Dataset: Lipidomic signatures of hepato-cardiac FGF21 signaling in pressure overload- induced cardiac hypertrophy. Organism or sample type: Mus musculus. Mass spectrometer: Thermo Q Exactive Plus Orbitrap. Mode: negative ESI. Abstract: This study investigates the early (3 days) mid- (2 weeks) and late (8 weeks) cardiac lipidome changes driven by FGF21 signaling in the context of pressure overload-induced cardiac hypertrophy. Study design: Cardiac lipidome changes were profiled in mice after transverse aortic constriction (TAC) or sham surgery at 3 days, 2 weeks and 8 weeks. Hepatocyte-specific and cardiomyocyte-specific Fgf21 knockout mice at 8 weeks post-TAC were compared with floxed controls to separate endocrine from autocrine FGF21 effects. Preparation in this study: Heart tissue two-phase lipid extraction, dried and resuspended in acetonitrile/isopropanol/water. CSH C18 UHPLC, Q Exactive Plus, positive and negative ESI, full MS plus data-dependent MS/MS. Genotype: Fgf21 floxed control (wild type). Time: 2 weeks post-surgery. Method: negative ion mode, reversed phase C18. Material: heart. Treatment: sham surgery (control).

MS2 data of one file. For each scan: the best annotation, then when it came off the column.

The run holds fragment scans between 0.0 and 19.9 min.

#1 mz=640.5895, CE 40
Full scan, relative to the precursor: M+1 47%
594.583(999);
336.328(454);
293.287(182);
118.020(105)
The ion is C39H78NO5-. Class: Sphingolipids. Estimated probability 0.99. Eluted at 13.9 min.

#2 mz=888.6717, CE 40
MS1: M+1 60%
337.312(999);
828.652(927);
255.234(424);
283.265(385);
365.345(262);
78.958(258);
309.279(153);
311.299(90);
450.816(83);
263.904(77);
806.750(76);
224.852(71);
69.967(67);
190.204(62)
Assigned ions: 337.312 C22H41O2-, 309.279 C20H37O2-, 283.265 C18H35O2-. PC 18:0_22:1, C48H94NO8P, [M+HCOO]-; phosphatidylcholine by its class-specific fragments. Eluted at 14.1 min.

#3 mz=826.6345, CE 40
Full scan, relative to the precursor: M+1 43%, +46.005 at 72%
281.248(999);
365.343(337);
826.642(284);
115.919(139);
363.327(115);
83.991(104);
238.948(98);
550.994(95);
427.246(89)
Peaks explained: 427.246 C19H40O8P-, 365.343 C24H45O2-, 363.327 C24H43O2-, 281.248 C18H33O2-. Lipid PE 42:2 (C47H90NO8P, [M-H]-); chains and positions are not fixed. Estimated probability 0.96. Eluted at 14.3 min.

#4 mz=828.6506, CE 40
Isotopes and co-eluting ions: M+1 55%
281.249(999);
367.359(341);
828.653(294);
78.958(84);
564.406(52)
Ion C47H91NO8P-, likely [M-H]- of C47H92NO8P; structure open. Class: Glycerophospholipids. Estimated probability 0.99. Eluted at 14.8 min.

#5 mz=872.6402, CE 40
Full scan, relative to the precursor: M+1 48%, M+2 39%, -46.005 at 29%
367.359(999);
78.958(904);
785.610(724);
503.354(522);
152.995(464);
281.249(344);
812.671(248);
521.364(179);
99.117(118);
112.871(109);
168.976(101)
Peaks explained: 367.359 C24H47O2-, 281.249 C18H33O2-, 152.995 C3H6O5P-. phosphatidylserine; PS 18:1_24:0; C48H92NO10P; [M-H]-. Eluted at 14.2 min.

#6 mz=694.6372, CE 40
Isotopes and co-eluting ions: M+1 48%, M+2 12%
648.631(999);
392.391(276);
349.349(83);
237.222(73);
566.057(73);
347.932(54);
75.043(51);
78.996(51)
Peaks explained: 648.631 C42H82NO3-, 237.222 C16H29O-. The ion is C43H84NO5-. Estimated probability 1.00. Eluted at 14.7 min.

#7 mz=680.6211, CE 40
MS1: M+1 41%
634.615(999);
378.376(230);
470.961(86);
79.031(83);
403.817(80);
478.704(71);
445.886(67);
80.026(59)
The ion is C42H82NO5-. Class: Sphingolipids. Estimated probability 0.98. Eluted at 14.5 min.

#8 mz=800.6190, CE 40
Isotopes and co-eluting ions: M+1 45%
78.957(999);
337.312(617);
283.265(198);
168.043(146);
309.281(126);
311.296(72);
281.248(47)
Main product ions: 337.312 C22H41O2-, 168.043 C4H11NO4P-. [M-H]- of PE 40:1, C45H88NO8P (rule-based lipid annotation). Sum composition; the individual chains are not resolved. Eluted at 14.2 min.
